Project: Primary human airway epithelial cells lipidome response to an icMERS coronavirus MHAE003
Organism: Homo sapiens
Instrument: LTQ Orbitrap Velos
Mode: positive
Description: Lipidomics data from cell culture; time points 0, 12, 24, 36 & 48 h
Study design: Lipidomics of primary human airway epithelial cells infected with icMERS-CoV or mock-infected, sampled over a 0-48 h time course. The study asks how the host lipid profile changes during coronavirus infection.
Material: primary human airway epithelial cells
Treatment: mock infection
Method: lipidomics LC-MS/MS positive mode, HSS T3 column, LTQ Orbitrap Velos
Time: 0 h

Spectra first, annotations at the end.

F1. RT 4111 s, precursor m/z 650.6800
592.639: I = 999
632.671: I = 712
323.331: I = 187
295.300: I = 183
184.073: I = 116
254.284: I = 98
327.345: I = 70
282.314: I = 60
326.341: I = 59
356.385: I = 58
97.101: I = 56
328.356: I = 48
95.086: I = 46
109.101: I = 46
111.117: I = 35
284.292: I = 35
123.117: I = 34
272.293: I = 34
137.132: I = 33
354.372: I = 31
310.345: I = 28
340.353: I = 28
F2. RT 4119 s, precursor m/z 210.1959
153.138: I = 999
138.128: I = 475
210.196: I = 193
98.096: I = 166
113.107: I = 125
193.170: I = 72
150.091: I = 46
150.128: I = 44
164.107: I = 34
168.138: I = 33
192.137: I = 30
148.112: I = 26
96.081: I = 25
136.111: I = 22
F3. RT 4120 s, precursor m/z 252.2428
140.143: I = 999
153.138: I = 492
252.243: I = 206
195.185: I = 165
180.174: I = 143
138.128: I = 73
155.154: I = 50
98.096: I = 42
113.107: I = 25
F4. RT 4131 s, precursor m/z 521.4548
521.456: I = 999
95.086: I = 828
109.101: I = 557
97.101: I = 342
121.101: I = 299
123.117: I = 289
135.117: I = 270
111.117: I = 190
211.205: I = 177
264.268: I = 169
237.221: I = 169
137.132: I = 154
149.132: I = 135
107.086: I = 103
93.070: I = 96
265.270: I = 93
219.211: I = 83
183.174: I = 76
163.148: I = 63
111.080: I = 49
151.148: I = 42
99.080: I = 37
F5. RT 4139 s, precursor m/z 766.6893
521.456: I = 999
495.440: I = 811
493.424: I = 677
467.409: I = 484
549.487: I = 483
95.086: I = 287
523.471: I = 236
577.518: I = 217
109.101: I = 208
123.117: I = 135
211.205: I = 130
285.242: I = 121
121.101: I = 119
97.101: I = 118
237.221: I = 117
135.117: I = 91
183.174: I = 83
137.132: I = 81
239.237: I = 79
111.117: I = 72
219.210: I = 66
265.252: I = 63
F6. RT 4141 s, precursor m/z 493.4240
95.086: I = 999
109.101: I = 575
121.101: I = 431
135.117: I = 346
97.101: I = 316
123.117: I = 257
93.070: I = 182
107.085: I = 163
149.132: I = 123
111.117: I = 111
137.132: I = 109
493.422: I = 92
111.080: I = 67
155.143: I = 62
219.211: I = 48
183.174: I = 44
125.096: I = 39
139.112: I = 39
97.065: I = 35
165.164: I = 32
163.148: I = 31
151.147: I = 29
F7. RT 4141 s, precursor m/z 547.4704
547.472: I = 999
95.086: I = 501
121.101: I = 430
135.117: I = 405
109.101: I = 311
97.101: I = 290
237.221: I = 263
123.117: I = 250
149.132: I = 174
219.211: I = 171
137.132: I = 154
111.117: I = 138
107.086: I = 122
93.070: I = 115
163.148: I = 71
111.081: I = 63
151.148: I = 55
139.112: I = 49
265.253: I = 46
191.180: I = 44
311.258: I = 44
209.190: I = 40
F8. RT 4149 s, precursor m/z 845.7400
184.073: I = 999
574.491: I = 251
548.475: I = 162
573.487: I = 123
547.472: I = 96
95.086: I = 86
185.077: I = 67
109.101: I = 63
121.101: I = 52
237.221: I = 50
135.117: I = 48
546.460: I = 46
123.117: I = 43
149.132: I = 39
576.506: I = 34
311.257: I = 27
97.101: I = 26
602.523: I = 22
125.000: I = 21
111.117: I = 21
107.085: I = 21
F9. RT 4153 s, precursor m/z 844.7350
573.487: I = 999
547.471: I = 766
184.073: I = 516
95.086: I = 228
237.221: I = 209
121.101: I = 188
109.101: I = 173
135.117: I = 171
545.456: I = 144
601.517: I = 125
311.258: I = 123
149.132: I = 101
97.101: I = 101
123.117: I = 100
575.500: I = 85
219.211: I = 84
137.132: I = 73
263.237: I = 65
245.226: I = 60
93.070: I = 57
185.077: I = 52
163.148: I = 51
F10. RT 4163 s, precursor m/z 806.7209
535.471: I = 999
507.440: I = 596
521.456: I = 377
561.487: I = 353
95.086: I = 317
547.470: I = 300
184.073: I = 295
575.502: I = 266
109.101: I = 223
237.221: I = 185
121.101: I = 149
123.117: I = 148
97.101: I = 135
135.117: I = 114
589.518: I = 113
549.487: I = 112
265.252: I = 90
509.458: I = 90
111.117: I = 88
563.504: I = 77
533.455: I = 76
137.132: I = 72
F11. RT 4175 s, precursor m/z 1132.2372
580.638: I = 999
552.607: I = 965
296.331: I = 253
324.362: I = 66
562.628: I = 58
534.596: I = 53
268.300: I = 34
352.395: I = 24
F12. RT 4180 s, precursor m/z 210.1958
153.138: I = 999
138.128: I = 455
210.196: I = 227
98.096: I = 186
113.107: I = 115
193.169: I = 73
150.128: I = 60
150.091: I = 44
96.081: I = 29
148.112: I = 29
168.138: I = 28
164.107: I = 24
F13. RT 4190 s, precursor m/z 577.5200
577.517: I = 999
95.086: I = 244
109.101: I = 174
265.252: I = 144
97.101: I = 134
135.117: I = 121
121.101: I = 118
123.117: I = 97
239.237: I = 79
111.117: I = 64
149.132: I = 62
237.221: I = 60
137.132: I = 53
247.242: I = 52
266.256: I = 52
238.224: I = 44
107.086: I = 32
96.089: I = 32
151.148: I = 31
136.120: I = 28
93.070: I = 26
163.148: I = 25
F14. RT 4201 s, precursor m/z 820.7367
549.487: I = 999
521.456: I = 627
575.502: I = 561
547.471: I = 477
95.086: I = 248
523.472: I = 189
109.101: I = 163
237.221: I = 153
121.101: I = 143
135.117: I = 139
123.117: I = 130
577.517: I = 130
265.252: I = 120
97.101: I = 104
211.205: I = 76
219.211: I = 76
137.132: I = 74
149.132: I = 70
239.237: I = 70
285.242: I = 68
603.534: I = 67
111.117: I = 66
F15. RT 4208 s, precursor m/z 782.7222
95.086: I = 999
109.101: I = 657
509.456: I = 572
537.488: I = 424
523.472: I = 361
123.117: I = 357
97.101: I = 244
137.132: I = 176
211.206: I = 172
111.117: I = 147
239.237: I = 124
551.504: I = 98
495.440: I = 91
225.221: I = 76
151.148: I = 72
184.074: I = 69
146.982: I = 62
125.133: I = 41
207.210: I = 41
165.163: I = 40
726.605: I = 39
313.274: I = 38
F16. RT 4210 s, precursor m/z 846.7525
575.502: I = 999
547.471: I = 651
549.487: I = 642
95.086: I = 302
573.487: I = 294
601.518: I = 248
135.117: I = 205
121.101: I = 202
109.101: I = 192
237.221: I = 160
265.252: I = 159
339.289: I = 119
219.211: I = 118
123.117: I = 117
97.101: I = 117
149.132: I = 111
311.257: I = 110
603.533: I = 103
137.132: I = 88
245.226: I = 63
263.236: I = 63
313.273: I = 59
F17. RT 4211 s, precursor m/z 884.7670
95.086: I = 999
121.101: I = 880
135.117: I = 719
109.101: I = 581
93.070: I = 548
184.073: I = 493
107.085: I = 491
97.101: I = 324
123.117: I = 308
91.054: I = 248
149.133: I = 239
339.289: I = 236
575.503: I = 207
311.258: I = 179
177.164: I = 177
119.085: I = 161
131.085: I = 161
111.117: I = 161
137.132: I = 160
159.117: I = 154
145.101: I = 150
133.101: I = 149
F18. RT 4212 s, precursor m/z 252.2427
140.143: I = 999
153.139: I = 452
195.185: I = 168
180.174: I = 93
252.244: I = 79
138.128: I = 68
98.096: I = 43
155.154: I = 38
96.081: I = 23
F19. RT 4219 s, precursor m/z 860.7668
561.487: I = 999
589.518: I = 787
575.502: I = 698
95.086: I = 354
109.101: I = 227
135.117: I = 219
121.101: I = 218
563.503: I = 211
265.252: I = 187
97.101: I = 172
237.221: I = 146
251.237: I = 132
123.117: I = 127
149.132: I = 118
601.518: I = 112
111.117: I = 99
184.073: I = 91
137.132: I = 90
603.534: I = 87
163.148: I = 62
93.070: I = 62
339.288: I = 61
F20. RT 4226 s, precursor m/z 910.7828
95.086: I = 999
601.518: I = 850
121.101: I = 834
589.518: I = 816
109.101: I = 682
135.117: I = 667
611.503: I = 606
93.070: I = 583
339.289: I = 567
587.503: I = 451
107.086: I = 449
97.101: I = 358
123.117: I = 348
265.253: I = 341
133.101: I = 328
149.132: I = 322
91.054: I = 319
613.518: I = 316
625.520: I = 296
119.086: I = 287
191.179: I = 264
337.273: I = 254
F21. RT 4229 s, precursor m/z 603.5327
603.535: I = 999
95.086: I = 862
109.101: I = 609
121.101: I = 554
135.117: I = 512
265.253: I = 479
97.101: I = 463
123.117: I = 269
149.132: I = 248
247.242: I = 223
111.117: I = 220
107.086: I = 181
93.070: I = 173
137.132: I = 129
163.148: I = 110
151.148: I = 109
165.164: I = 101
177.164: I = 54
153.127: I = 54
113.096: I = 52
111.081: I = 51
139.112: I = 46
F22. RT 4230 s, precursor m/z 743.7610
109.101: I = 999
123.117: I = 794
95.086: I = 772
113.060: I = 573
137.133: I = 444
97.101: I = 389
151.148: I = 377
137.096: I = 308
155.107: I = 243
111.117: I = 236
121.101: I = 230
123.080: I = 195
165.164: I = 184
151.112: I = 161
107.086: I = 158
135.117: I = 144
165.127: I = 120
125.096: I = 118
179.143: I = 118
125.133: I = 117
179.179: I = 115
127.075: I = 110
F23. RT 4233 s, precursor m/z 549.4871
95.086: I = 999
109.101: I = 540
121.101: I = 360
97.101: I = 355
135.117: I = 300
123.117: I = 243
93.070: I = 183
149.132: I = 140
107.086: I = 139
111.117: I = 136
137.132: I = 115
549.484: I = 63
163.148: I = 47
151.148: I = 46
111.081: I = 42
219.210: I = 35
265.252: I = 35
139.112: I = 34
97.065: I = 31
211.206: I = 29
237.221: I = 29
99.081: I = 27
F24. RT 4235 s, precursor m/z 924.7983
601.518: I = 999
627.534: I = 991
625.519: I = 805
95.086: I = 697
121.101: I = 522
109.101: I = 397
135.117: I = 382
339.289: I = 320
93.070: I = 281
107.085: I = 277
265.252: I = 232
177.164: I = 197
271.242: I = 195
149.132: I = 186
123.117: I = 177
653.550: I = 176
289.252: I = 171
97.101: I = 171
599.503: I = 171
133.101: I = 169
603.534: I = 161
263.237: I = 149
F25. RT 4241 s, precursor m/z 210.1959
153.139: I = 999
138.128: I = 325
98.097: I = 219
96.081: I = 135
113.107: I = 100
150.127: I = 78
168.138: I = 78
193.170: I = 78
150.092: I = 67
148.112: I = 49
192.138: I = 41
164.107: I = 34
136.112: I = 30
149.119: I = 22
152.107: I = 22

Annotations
F1 (650.6800): Best formula C43H87NO2 as [M+H]+; not identified further.
Annotated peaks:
  95.086 C7H11+
  97.101 C7H13+
  109.101 C8H13+
  254.284 C17H36N+
  282.314 C19H40N+
  295.300 C20H39O+
  323.331 C22H43O+
  326.341 C21H44NO+
  328.356 C21H46NO+
  592.639 C40H82NO+ (C3H6O lost)
  632.671 C43H86NO+ (H2O lost)
F2 (210.1959): Ion C12H24N3+, likely [M+H]+ of C12H23N3; structure open.
Annotated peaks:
  98.096 C6H12N+ (C6H12N2 lost)
  113.107 C6H13N2+ (C6H11N lost)
  138.128 C9H16N+ (C3H8N2 lost)
  150.128 C10H16N+ (C2H8N2 lost)
  153.138 C9H17N2+ (C3H7N lost)
  193.170 C12H21N2+ (NH3 lost)
  210.196 precursor
F3 (252.2428): Ion C15H30N3+, likely [M+H]+ of C15H29N3; structure open.
Annotated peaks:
  98.096 C6H12N+ (C9H18N2 lost)
  138.128 C9H16N+ (C6H14N2 lost)
  140.143 C9H18N+ (C6H12N2 lost)
  153.138 C9H17N2+ (C6H13N lost)
  155.154 C9H19N2+ (C6H11N lost)
  180.174 C12H22N+ (C3H8N2 lost)
  195.185 C12H23N2+ (C3H7N lost)
  252.243 precursor
F4 (521.4548): Composition C33H61O4+; not identified further. Likely class: Glycerolipids.
Annotated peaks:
  93.070 C7H9+
  95.086 C7H11+
  97.101 C7H13+
  99.080 C6H11O+
  107.086 C8H11+
  109.101 C8H13+
  111.080 C7H11O+
  111.117 C8H15+
  121.101 C9H13+
  123.117 C9H15+
  135.117 C10H15+
  137.132 C10H17+
  149.132 C11H17+
  151.148 C11H19+
  163.148 C12H19+
  183.174 C12H23O+
  211.205 C14H27O+
  219.211 C16H27+
  237.221 C16H29O+
  521.456 precursor
F5 (766.6893): Level 3: TG 44:1 | C47H88O6 | [M+NH4]+.
Annotated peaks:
  95.086 C7H11+
  97.101 C7H13+
  109.101 C8H13+
  111.117 C8H15+
  121.101 C9H13+
  123.117 C9H15+
  135.117 C10H15+
  137.132 C10H17+
  183.174 C12H23O+
  211.205 C14H27O+
  219.210 C16H27+
  237.221 C16H29O+
  239.237 C16H31O+
  265.252 C18H33O+
  285.242 C17H33O3+
  467.409 C29H55O4+
  493.424 C31H57O4+
  495.440 C31H59O4+
  521.456 C33H61O4+
  523.471 C33H63O4+
  549.487 C35H65O4+
  577.518 C37H69O4+ (C10H23NO2 lost)
F6 (493.4240): Composition C31H57O4+; not identified further. Likely class: Glycerolipids.
Annotated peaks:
  93.070 C7H9+
  95.086 C7H11+
  97.101 C7H13+
  107.085 C8H11+
  109.101 C8H13+
  111.080 C7H11O+
  111.117 C8H15+
  121.101 C9H13+
  123.117 C9H15+
  135.117 C10H15+
  137.132 C10H17+
  149.132 C11H17+
  155.143 C10H19O+
  183.174 C12H23O+
  219.211 C16H27+
  493.422 precursor
F7 (547.4704): Composition C35H63O4+; not identified further. Likely class: Glycerolipids.
Annotated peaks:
  93.070 C7H9+
  95.086 C7H11+
  97.101 C7H13+
  107.086 C8H11+
  109.101 C8H13+
  111.081 C7H11O+
  111.117 C8H15+
  121.101 C9H13+
  123.117 C9H15+
  135.117 C10H15+
  137.132 C10H17+
  139.112 C9H15O+
  149.132 C11H17+
  151.148 C11H19+
  163.148 C12H19+
  191.180 C14H23+
  209.190 C14H25O+
  219.211 C16H27+
  237.221 C16H29O+
  265.253 C18H33O+
  311.258 C19H35O3+
  547.472 precursor
F8 (845.7400): Fragments are those of a sphingomyelin. Mass fits SM 44:0;O2, C49H101N2O6P, as [M+H]+. Sum composition; the individual chains are not resolved.
Annotated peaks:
  95.086 C7H11+
  109.101 C8H13+
  121.101 C9H13+
  123.117 C9H15+
  135.117 C10H15+
  184.073 C5H15NO4P+
  237.221 C16H29O+
F9 (844.7350): Lipid: TG 50:4 (C53H94O6, [M+NH4]+). Only the total of carbons and double bonds is known.
Annotated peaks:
  93.070 C7H9+
  95.086 C7H11+
  97.101 C7H13+
  109.101 C8H13+
  121.101 C9H13+
  123.117 C9H15+
  135.117 C10H15+
  137.132 C10H17+
  149.132 C11H17+
  163.148 C12H19+
  219.211 C16H27+
  237.221 C16H29O+
  245.226 C18H29+
  263.237 C18H31O+
  311.258 C19H35O3+
  545.456 C35H61O4+
  547.471 C35H63O4+
  573.487 C37H65O4+
  575.500 C37H67O4+
  601.517 C39H69O4+
F10 (806.7209): [M+NH4]+ of TG 47:2, C50H92O6 (rule-based lipid annotation). Sum composition; the individual chains are not resolved.
Annotated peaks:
  95.086 C7H11+
  97.101 C7H13+
  109.101 C8H13+
  111.117 C8H15+
  121.101 C9H13+
  123.117 C9H15+
  135.117 C10H15+
  137.132 C10H17+
  237.221 C16H29O+
  265.252 C18H33O+
  507.440 C32H59O4+
  509.458 C32H61O4+
  521.456 C33H61O4+
  533.455 C34H61O4+
  535.471 C34H63O4+
  547.470 C35H63O4+
  549.487 C35H65O4+
  561.487 C36H65O4+
  563.504 C36H67O4+
  575.502 C37H67O4+
  589.518 C38H69O4+
F11 (1132.2372): Unknown.
F12 (210.1958): Ion C12H24N3+, likely [M+H]+ of C12H23N3; structure open.
Annotated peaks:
  98.096 C6H12N+ (C6H12N2 lost)
  113.107 C6H13N2+ (C6H11N lost)
  138.128 C9H16N+ (C3H8N2 lost)
  150.128 C10H16N+ (C2H8N2 lost)
  153.138 C9H17N2+ (C3H7N lost)
  193.169 C12H21N2+ (NH3 lost)
  210.196 precursor
F13 (577.5200): Composition C37H69O4+; not identified further. Likely class: Glycerolipids.
Annotated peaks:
  93.070 C7H9+
  95.086 C7H11+
  97.101 C7H13+
  107.086 C8H11+
  109.101 C8H13+
  111.117 C8H15+
  121.101 C9H13+
  123.117 C9H15+
  135.117 C10H15+
  137.132 C10H17+
  149.132 C11H17+
  151.148 C11H19+
  163.148 C12H19+
  237.221 C16H29O+
  239.237 C16H31O+
  247.242 C18H31+
  265.252 C18H33O+
  577.517 precursor
F14 (820.7367): Lipid: TG 48:2 (C51H94O6, [M+NH4]+). Only the total of carbons and double bonds is known.
Annotated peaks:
  95.086 C7H11+
  97.101 C7H13+
  109.101 C8H13+
  111.117 C8H15+
  121.101 C9H13+
  123.117 C9H15+
  135.117 C10H15+
  137.132 C10H17+
  149.132 C11H17+
  211.205 C14H27O+
  219.211 C16H27+
  237.221 C16H29O+
  239.237 C16H31O+
  265.252 C18H33O+
  285.242 C17H33O3+
  521.456 C33H61O4+
  523.472 C33H63O4+
  547.471 C35H63O4+
  549.487 C35H65O4+
  575.502 C37H67O4+
  577.517 C37H69O4+
  603.534 C39H71O4+
F15 (782.7222): Lipid: TG 45:0 (C48H92O6, [M+NH4]+).
Annotated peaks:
  95.086 C7H11+
  97.101 C7H13+
  109.101 C8H13+
  111.117 C8H15+
  123.117 C9H15+
  125.133 C9H17+
  137.132 C10H17+
  151.148 C11H19+
  207.210 C15H27+
  211.206 C14H27O+
  225.221 C15H29O+
  239.237 C16H31O+
  495.440 C31H59O4+
  509.456 C32H61O4+
  523.472 C33H63O4+
  537.488 C34H65O4+
  551.504 C35H67O4+
F16 (846.7525): Level 3: TG 50:3 | C53H96O6 | [M+NH4]+. Only the total of carbons and double bonds is known.
Annotated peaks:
  95.086 C7H11+
  97.101 C7H13+
  109.101 C8H13+
  121.101 C9H13+
  123.117 C9H15+
  135.117 C10H15+
  137.132 C10H17+
  149.132 C11H17+
  219.211 C16H27+
  237.221 C16H29O+
  245.226 C18H29+
  263.236 C18H31O+
  265.252 C18H33O+
  311.257 C19H35O3+
  313.273 C19H37O3+
  339.289 C21H39O3+
  547.471 C35H63O4+
  549.487 C35H65O4+
  573.487 C37H65O4+
  575.502 C37H67O4+
  601.518 C39H69O4+
  603.533 C39H71O4+
F17 (884.7670): triacylglycerol; TG 53:5; C56H98O6; [M+NH4]+. Sum composition; the individual chains are not resolved.
Annotated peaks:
  91.054 C7H7+
  93.070 C7H9+
  95.086 C7H11+
  97.101 C7H13+
  107.085 C8H11+
  109.101 C8H13+
  111.117 C8H15+
  119.085 C9H11+
  121.101 C9H13+
  123.117 C9H15+
  131.085 C10H11+
  133.101 C10H13+
  135.117 C10H15+
  137.132 C10H17+
  145.101 C11H13+
  149.133 C11H17+
  159.117 C12H15+
  177.164 C13H21+
  311.258 C19H35O3+
  339.289 C21H39O3+
  575.503 C37H67O4+
F18 (252.2427): Ion C15H30N3+, likely [M+H]+ of C15H29N3; structure open.
Annotated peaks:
  98.096 C6H12N+ (C9H18N2 lost)
  138.128 C9H16N+ (C6H14N2 lost)
  140.143 C9H18N+ (C6H12N2 lost)
  153.139 C9H17N2+ (C6H13N lost)
  180.174 C12H22N+ (C3H8N2 lost)
  195.185 C12H23N2+ (C3H7N lost)
  252.244 precursor
F19 (860.7668): Level 3: TG 51:3 | C54H98O6 | [M+NH4]+.
Annotated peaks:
  93.070 C7H9+
  95.086 C7H11+
  97.101 C7H13+
  109.101 C8H13+
  111.117 C8H15+
  121.101 C9H13+
  123.117 C9H15+
  135.117 C10H15+
  137.132 C10H17+
  149.132 C11H17+
  163.148 C12H19+
  237.221 C16H29O+
  251.237 C17H31O+
  265.252 C18H33O+
  339.288 C21H39O3+
  561.487 C36H65O4+
  563.503 C36H67O4+
  575.502 C37H67O4+
  589.518 C38H69O4+
  601.518 C39H69O4+
  603.534 C39H71O4+
F20 (910.7828): [M+NH4]+ of TG 55:6, C58H100O6 (rule-based lipid annotation).
Annotated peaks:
  91.054 C7H7+
  93.070 C7H9+
  95.086 C7H11+
  97.101 C7H13+
  107.086 C8H11+
  109.101 C8H13+
  119.086 C9H11+
  121.101 C9H13+
  123.117 C9H15+
  133.101 C10H13+
  135.117 C10H15+
  149.132 C11H17+
  191.179 C14H23+
  265.253 C18H33O+
  337.273 C21H37O3+
  339.289 C21H39O3+
  587.503 C38H67O4+
  589.518 C38H69O4+
  601.518 C39H69O4+
  611.503 C40H67O4+
  613.518 C40H69O4+
  625.520 C41H69O4+
F21 (603.5327): Composition C39H71O4+; not identified further. Likely class: Glycerolipids.
Annotated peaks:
  93.070 C7H9+
  95.086 C7H11+
  97.101 C7H13+
  107.086 C8H11+
  109.101 C8H13+
  111.081 C7H11O+
  111.117 C8H15+
  113.096 C7H13O+
  121.101 C9H13+
  123.117 C9H15+
  135.117 C10H15+
  137.132 C10H17+
  139.112 C9H15O+
  149.132 C11H17+
  151.148 C11H19+
  153.127 C10H17O+
  163.148 C12H19+
  165.164 C12H21+
  177.164 C13H21+
  247.242 C18H31+
  265.253 C18H33O+
  603.535 precursor
F22 (743.7610): Level 4: C51H98O2 | [M+H]+.
Annotated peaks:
  95.086 C7H11+
  97.101 C7H13+
  107.086 C8H11+
  109.101 C8H13+
  111.117 C8H15+
  113.060 C6H9O2+
  121.101 C9H13+
  123.080 C8H11O+
  123.117 C9H15+
  125.096 C8H13O+
  125.133 C9H17+
  127.075 C7H11O2+
  135.117 C10H15+
  137.096 C9H13O+
  137.133 C10H17+
  151.112 C10H15O+
  151.148 C11H19+
  155.107 C9H15O2+
  165.127 C11H17O+
  165.164 C12H21+
  179.143 C12H19O+
  179.179 C13H23+
F23 (549.4871): Ion C35H65O4+, likely [M+H-H2O]+ of C35H66O5; structure open. Likely class: Glycerolipids.
Annotated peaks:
  93.070 C7H9+
  95.086 C7H11+
  97.101 C7H13+
  107.086 C8H11+
  109.101 C8H13+
  111.081 C7H11O+
  111.117 C8H15+
  121.101 C9H13+
  123.117 C9H15+
  135.117 C10H15+
  137.132 C10H17+
  149.132 C11H17+
  151.148 C11H19+
  163.148 C12H19+
  549.484 precursor
F24 (924.7983): Lipid: TG 56:6 (C59H102O6, [M+NH4]+). Only the total of carbons and double bonds is known.
Annotated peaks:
  93.070 C7H9+
  95.086 C7H11+
  97.101 C7H13+
  107.085 C8H11+
  109.101 C8H13+
  121.101 C9H13+
  123.117 C9H15+
  133.101 C10H13+
  135.117 C10H15+
  149.132 C11H17+
  177.164 C13H21+
  263.237 C18H31O+
  265.252 C18H33O+
  271.242 C20H31+
  289.252 C20H33O+
  339.289 C21H39O3+
  599.503 C39H67O4+
  601.518 C39H69O4+
  603.534 C39H71O4+
  625.519 C41H69O4+
  627.534 C41H71O4+
  653.550 C43H73O4+
F25 (210.1959): Ion C12H24N3+, likely [M+H]+ of C12H23N3; structure open.
Annotated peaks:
  96.081 C6H10N+ (C6H14N2 lost)
  98.097 C6H12N+ (C6H12N2 lost)
  113.107 C6H13N2+ (C6H11N lost)
  138.128 C9H16N+ (C3H8N2 lost)
  150.127 C10H16N+ (C2H8N2 lost)
  153.139 C9H17N2+ (C3H7N lost)
  193.170 C12H21N2+ (NH3 lost)
